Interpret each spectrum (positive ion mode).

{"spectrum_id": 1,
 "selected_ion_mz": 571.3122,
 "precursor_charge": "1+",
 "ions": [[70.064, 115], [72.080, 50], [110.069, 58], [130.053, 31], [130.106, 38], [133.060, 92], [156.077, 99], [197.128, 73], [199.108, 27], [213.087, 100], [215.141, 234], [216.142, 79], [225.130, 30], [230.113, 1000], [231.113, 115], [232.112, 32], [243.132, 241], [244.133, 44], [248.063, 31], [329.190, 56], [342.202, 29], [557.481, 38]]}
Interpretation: Fragment formulas: 230.113 C9H16N3O4+, 215.141 C15H19O+, 133.060 C4H9N2O3+, 70.064 C4H8N+. Likely formula C25H42N6O9 ([M+H]+, ion C25H43N6O9+). (p = 0.96). Eluted at 2.6 min.
Ranked candidates for C25H42N6O9 [M+H]+: 49% CCC(C)C(NC(=O)C(N)CCC(=O)O)C(=O)NC(C(=O)N1CCCC1C(=O)NC(CC(N)=O)C(=O)O)C(C)C; 51% other

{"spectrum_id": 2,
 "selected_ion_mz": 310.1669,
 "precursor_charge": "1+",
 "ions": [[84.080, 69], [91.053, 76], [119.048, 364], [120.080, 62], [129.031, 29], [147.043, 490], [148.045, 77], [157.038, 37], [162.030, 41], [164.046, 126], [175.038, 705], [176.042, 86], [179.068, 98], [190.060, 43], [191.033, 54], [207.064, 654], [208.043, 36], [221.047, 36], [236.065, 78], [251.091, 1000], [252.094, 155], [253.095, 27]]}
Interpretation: Peaks explained: 251.091 C13H15O5+, 207.064 C11H11O4+, 147.043 C9H7O2+. Level 2: Sinapine | C16H24NO5 | [M]+ | C[N+](C)(C)CCOC(=O)C=Cc1cc(OC)c(O)c(OC)c1. Eluted at 2.7 min.

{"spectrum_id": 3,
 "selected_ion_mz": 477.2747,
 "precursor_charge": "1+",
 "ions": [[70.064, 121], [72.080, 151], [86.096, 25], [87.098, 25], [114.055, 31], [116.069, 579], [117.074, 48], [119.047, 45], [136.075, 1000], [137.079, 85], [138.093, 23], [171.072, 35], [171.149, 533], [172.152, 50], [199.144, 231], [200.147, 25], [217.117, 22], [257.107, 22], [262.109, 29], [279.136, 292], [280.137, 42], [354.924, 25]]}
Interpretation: Assigned ions: 171.149 C9H19N2O+, 136.075 C8H10NO+, 116.069 C5H10NO2+, 72.080 C4H10N+, 70.064 C4H8N+. Likely formula C24H36N4O6 ([M+H]+, ion C24H37N4O6+). (p = 0.99). Eluted at 2.9 min.
Ranked candidates for C24H36N4O6 [M+H]+: 22% CC(C)C(N)C(=O)NC(C(=O)NC(Cc1ccc(O)cc1)C(=O)N1CCCC1C(=O)O)C(C)C (in silico); 78% other

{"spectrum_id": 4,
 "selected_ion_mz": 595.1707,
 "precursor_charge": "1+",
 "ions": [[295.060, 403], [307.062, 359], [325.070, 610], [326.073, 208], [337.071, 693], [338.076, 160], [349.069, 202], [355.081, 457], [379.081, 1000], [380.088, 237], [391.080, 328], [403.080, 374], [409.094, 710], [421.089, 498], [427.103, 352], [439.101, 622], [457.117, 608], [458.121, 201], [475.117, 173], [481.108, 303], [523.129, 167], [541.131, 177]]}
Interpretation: Peaks explained: 457.117 C16H25O15+, 409.094 C15H21O13+, 325.070 C18H13O6+. Level 2: Vicenin 2 | C27H30O15 | [M+H]+ | O=c1cc(-c2ccc(O)cc2)oc2c(C3OC(CO)C(O)C(O)C3O)c(O)c(C3OC(CO)C(O)C(O)C3O)c(O)c12 The isomer 5,7-dihydroxy-3-(4-hydroxyphenyl)-6,8-bis[3,4,5-trihydroxy-6-(hydroxymethyl)oxan-2-yl]chromen-4-one (O=c1c(-c2ccc(O)cc2)coc2c(C3OC(CO)C(O)C(O)C3O)c(O)c(C3OC(CO)C(O)C(O)C3O)c(O)c12) fits about as well. Eluted at 2.9 min.

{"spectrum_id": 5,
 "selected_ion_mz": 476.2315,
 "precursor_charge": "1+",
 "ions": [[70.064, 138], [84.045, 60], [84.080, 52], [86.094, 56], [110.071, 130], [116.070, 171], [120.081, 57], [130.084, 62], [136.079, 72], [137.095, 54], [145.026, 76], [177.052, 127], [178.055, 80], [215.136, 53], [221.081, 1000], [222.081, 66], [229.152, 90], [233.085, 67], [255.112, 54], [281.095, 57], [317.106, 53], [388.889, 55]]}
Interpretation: Peaks explained: 221.081 C12H13O4+, 177.052 C10H9O3+, 116.070 C5H10NO2+, 70.064 C4H8N+. Ion formula C25H34NO8+; adduct and structure open. (p = 0.94). Eluted at 2.9 min.

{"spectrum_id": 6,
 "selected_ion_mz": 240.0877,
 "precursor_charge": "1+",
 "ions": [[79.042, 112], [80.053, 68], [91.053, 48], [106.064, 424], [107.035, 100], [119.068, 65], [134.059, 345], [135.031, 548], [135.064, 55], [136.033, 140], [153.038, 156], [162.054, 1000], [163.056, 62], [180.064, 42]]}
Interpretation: Fragment formulas: 162.054 C9H8NO2+, 106.064 C7H8N+. Likely formula C11H13NO5 ([M+H]+, ion C11H14NO5+). Class: Carboxylic acids and derivatives. (p = 0.99). Eluted at 3.1 min.

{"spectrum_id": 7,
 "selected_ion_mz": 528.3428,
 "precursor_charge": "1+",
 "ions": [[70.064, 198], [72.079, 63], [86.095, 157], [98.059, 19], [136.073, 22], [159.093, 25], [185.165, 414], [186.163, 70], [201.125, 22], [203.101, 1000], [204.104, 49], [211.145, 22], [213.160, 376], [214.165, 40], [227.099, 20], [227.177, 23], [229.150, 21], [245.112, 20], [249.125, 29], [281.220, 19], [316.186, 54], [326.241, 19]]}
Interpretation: Assigned ions: 213.160 C11H21N2O2+, 203.101 C8H15N2O4+, 86.095 C5H12N+, 72.079 C4H10N+, 70.064 C4H8N+. Likely formula C25H45N5O7 ([M+H]+, ion C25H46N5O7+). (p = 0.97). Eluted at 3.2 min.
Ranked candidates for C25H45N5O7 [M+H]+: 11% CC(C)CC(NC(=O)C(N)C(C)C)C(=O)NC(CC(C)C)C(=O)N1CCCC1C(=O)NC(CO)C(=O)O; 89% other

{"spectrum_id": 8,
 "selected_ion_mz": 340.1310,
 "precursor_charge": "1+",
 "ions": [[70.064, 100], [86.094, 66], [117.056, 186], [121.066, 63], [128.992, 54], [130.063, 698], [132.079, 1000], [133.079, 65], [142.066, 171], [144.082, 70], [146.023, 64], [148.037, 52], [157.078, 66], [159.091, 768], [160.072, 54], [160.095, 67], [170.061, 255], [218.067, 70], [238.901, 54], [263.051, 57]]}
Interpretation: Main product ions: 159.091 C10H11N2+, 132.079 C9H10N+, 128.992 C3HN2O4+, 70.064 C4H8N+. Likely formula C18H17N3O4 ([M+H]+, ion C18H18N3O4+). Class: Carboxylic acids and derivatives. (p = 0.97). Eluted at 3.2 min.
Ranked candidates for C18H17N3O4 [M+H]+: 22% NC(Cc1c[nH]c2ccccc12)C(=O)Nc1ccc(O)c(C(=O)O)c1 (in silico); 78% other

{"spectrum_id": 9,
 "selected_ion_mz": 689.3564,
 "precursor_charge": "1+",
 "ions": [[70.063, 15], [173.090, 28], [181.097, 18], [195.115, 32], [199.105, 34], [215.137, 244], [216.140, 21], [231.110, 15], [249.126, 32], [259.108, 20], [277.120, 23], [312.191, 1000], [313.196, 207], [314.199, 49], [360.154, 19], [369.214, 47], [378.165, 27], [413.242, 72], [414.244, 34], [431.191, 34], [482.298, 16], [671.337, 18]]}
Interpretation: Fragments: 369.214 C22H29N2O3+, 215.137 C10H19N2O3+. Likely formula C33H48N6O10 ([M+H]+, ion C33H49N6O10+). (p = 0.96). Eluted at 3.3 min.
Ranked candidates for C33H48N6O10 [M+H]+: 21% CC(C)C(NC(=O)C1CCCN1C(=O)C1CCCN1C(=O)C(NC(=O)C(Cc1ccccc1)NC(=O)C(N)CCC(=O)O)C(C)O)C(=O)O (in silico); 79% other

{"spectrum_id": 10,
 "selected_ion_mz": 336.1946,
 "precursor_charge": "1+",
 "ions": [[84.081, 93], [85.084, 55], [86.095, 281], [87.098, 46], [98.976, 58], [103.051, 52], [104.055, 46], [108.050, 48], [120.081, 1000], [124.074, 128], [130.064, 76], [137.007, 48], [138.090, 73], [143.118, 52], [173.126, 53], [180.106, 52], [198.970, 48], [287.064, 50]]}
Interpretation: Fragment formulas: 124.074 C7H10NO+, 120.081 C8H10N+, 86.095 C5H12N+. Likely formula C17H25N3O4 ([M+H]+, ion C17H26N3O4+). (p = 0.90). Eluted at 3.4 min.
Ranked candidates for C17H25N3O4 [M+H]+: 13% Gly-Leu-Phe, CC(C)CC(NC(=O)CN)C(=O)NC(Cc1ccccc1)C(=O)O; 6% Leu-Gly-Phe, CC(C)CC(N)C(=O)NCC(=O)NC(Cc1ccccc1)C(=O)O; 5% Phe-Ile-Gly, CCC(C)C(NC(=O)C(N)Cc1ccccc1)C(=O)NCC(=O)O; 4% Leu-Phe-Gly, CC(C)CC(N)C(=O)NC(Cc1ccccc1)C(=O)NCC(=O)O; 4% Phe-Gly-Leu, CC(C)CC(NC(=O)CNC(=O)C(N)Cc1ccccc1)C(=O)O; 68% other

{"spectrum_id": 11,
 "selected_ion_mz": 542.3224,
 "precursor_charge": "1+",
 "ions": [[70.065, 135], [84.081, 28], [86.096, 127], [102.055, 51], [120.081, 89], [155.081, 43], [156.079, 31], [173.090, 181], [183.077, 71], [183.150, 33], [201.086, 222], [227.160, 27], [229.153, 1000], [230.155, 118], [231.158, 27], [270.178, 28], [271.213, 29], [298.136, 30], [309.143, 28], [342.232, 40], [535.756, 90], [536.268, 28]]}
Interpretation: Assigned ions: 229.153 C11H21N2O3+, 201.086 C8H13N2O4+. Likely formula C25H43N5O8 ([M+H]+, ion C25H44N5O8+). (p = 0.95). Eluted at 3.4 min.

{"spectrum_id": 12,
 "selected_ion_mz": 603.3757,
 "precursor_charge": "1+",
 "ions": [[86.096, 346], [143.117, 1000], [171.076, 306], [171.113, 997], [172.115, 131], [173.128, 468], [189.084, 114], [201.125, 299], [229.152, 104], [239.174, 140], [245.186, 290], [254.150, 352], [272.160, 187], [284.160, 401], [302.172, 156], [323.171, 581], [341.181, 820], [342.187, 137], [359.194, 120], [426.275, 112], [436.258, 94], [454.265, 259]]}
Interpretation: Main product ions: 341.181 C15H25N4O5+, 171.113 C8H15N2O2+, 143.117 C7H15N2O+. Likely formula C27H50N6O9 ([M+H]+, ion C27H51N6O9+). (p = 0.96). Eluted at 3.5 min.

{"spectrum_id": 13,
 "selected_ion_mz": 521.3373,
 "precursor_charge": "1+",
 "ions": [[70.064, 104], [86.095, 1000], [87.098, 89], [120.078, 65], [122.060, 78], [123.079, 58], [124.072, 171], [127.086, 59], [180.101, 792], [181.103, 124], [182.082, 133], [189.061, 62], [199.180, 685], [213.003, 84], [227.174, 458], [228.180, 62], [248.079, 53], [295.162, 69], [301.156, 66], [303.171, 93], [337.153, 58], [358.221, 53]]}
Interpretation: Assigned ions: 227.174 C12H23N2O2+, 199.180 C11H23N2O+, 180.101 C10H14NO2+, 86.095 C5H12N+. Likely formula C27H44N4O6 ([M+H]+, ion C27H45N4O6+). (p = 0.92). Eluted at 3.7 min.

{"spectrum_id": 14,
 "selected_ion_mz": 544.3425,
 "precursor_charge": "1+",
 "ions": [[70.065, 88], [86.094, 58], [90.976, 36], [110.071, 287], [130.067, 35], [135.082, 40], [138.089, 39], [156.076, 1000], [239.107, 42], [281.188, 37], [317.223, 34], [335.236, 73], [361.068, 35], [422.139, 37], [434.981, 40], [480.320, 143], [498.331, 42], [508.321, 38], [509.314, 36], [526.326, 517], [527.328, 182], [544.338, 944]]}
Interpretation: Level 3: related to the [M+H]+ ion of His-CDCA, CC(CCC(=O)NC(Cc1c[nH]cn1)C(=O)O)C1CCC2C3C(O)CC4CC(O)CCC4(C)C3CCC12C, with +O -H2 (+13.9793 Da). That gives C30H45N3O6 ([M+H]+). Treat the relationship as a lead only. Eluted at 4.0 min.

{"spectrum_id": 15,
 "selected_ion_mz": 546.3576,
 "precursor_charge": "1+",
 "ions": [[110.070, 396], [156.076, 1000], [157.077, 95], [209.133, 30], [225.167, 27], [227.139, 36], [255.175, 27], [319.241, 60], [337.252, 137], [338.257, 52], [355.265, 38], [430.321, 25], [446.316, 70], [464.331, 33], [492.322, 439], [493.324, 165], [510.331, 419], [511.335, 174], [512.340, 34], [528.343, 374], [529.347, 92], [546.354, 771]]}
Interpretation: The precursor loses H2O (water) to 528.343, H4O2 (two waters) to 510.331. Diagnostic: 110.070 histidine immonium. Putatively His-CA (C30H47N3O6, [M+H]+): OC1CC2CC(O)CCC2(C)C2CC(O)C3(C)C(C(C)CCC(=O)NC(Cc4c[nH]cn4)C(=O)O)CCC3C12. Eluted at 4.3 min.

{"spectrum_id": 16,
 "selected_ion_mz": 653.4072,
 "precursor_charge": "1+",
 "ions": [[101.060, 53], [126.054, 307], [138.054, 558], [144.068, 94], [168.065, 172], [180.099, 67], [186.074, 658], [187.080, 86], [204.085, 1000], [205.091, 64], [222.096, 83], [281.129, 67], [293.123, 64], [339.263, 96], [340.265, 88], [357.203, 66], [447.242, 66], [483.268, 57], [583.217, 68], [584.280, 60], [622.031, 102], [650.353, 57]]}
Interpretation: Likely formula C34H56N2O10 ([M+H]+, ion C34H57N2O10+). (p = 0.95). Eluted at 4.3 min.
Ranked candidates for C34H56N2O10 [M+H]+: 30% CC(=O)NC1C(OC2CC3CC(O)CCC3(C)C3CCC4(C)C(C(C)CCC(=O)NCC(=O)O)CCC4C23)OC(CO)C(O)C1O; 20% CC(=O)NC1C(OC2CCC3(C)C(C2)CC(O)C2C3CCC3(C)C(C(C)CCC(=O)NCC(=O)O)CCC23)OC(CO)C(O)C1O; 50% other

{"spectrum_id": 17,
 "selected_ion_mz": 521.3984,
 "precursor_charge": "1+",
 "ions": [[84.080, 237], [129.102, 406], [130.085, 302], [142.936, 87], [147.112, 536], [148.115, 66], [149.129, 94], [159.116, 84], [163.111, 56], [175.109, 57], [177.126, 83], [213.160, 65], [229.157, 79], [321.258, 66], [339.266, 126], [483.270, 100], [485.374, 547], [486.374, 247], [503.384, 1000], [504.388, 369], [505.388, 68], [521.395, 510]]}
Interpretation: Peaks explained: 503.384 C30H51N2O4+, 485.374 C30H49N2O3+, 147.112 C6H15N2O2+, 130.085 C6H12NO2+, 129.102 C6H13N2O+, 84.080 C5H10N+. [M+H]+ of C30H52N2O5: Lys-DCA, CC(CCC(=O)NC(CCCCN)C(=O)O)C1CCC2C3CCC4CC(O)CCC4(C)C3CC(O)C12C, or an isomer much like it. (p = 0.93). Eluted at 4.7 min.
Ranked candidates for C30H52N2O5 [M+H]+: 14% Lys-DCA, CC(CCC(=O)NC(CCCCN)C(=O)O)C1CCC2C3CCC4CC(O)CCC4(C)C3CC(O)C12C; 3% CC(CCC(=O)NCCCCC(N)C(=O)O)C1CCC2C3CCC4CC(O)CCC4(C)C3CC(O)C12C; 83% other

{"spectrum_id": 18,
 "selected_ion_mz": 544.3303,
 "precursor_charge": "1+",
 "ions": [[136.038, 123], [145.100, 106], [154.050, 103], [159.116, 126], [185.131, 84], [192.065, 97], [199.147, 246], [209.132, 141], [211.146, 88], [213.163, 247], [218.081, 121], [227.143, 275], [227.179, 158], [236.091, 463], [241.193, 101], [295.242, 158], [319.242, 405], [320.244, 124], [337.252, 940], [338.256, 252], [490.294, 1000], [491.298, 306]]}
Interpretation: Peaks explained: 490.294 C31H40NO4+, 337.252 C24H33O+, 319.242 C24H31+. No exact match. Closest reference: Tyr-CA, CC(CCC(=O)NC(Cc1ccc(O)cc1)C(=O)O)C1CCC2C3C(O)CC4CC(O)CCC4(C)C3CC(O)C12C ([M+H]+ 572.3582), shifted by -28.0313 (-C2H4). Formula C31H45NO7, [M+H]+. The formula is firmer than the structure. Eluted at 4.8 min.

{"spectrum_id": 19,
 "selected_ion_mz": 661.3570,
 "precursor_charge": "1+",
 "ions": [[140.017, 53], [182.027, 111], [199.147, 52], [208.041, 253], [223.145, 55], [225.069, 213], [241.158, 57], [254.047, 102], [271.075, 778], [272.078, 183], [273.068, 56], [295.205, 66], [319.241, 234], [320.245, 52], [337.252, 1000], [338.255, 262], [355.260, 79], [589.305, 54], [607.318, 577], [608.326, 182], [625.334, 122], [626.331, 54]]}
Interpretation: Fragment formulas: 607.318 C35H47N2O5S+, 208.041 C10H10NO2S+. Likely formula C35H52N2O8S ([M+H]+, ion C35H53N2O8S+). Class: Steroids and steroid derivatives. (p = 0.93). Eluted at 4.9 min.
Ranked candidates for C35H52N2O8S [M+H]+: 22% CC(=O)Nc1ccc(O)c(SCC(NC(=O)CCC(C)C2CCC3C4C(O)CC5CC(O)CCC5(C)C4CC(O)C23C)C(=O)O)c1 (in silico); 78% other

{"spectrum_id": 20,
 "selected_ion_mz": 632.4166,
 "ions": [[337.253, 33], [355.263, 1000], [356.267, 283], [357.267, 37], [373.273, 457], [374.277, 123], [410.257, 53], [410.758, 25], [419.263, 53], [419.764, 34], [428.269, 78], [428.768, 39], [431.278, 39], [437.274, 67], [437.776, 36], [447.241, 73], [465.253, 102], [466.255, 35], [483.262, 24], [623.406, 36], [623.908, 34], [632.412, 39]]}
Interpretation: Unassigned. Eluted at 5.2 min.

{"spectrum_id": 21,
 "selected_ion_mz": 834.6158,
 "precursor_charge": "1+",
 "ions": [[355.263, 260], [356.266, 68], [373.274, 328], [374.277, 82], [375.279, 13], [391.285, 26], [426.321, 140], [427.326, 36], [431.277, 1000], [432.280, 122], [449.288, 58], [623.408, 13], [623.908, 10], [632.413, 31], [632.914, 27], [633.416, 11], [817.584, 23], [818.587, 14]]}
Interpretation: Main product ions: 431.277 C26H39O5+, 355.263 C24H35O2+. Ion formula C48H84NO10+; adduct and structure open. Class: Steroids and steroid derivatives. (p = 0.97). Eluted at 5.3 min.

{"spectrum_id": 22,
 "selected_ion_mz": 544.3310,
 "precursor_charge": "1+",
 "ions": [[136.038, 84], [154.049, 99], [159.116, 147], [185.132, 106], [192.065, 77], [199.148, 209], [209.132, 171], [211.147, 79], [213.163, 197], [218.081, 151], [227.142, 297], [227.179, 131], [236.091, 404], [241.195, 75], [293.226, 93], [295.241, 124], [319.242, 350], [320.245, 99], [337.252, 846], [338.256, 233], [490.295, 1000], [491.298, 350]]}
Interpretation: Main product ions: 490.295 C31H40NO4+, 337.252 C24H33O+, 236.091 C12H14NO4+. Ion formula C31H46NO7+; adduct and structure open. Class: Steroids and steroid derivatives. (p = 0.99). Eluted at 5.5 min.

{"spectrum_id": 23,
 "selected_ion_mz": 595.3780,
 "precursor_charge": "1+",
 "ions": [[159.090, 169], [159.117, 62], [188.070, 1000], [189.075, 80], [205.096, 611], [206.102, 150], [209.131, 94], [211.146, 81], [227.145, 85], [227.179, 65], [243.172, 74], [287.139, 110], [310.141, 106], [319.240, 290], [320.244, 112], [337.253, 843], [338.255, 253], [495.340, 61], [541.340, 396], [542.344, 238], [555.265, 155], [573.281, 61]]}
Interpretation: Peaks explained: 205.096 C11H13N2O2+, 188.070 C11H10NO2+. Putatively Trp-CA (C35H50N2O6, [M+H]+): CC(CCC(=O)NC(Cc1c[nH]c2ccccc12)C(=O)O)C1CCC2C3C(O)CC4CC(O)CCC4(C)C3CC(O)C12C. Eluted at 5.5 min.

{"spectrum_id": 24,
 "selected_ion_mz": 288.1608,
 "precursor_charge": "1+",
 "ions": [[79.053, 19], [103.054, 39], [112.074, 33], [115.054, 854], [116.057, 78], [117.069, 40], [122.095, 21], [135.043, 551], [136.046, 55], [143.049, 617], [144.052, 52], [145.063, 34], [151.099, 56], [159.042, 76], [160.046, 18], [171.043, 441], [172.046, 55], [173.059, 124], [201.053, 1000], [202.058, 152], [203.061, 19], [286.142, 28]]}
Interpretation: Ion formula C17H22NO3+; adduct and structure open. (p = 1.00). Eluted at 5.5 min.

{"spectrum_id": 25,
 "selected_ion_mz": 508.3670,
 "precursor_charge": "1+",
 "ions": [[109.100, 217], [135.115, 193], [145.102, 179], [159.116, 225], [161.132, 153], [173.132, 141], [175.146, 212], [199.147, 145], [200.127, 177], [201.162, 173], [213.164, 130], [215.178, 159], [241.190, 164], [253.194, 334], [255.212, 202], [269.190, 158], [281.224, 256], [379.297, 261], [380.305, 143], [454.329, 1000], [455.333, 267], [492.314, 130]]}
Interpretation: Assigned ions: 454.329 C29H44NO3+, 379.297 C27H39O+, 253.194 C19H25+. Likely formula C29H49NO6 ([M+H]+, ion C29H50NO6+). (p = 0.93). Eluted at 5.5 min.
Ranked candidates for C29H49NO6 [M+H]+: 16% CC(CCCC(C)C1CCC2C3C(O)CC4CC(O)CCC4(C)C3CC(O)C12C)C(=O)NCC(=O)O (in silico); 84% other

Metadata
Species: Homo sapiens
Acquired on: maXis
Study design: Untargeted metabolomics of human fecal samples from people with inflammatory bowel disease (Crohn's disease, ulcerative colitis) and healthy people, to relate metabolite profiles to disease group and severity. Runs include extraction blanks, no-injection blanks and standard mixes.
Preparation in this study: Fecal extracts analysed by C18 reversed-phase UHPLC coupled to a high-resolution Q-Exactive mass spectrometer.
Run details: material: feces; clinical group: Crohn's disease
Dataset: IBD Severity Part 2 Human Samples
Keywords: Human, IBD, Fecal, Serum
Repository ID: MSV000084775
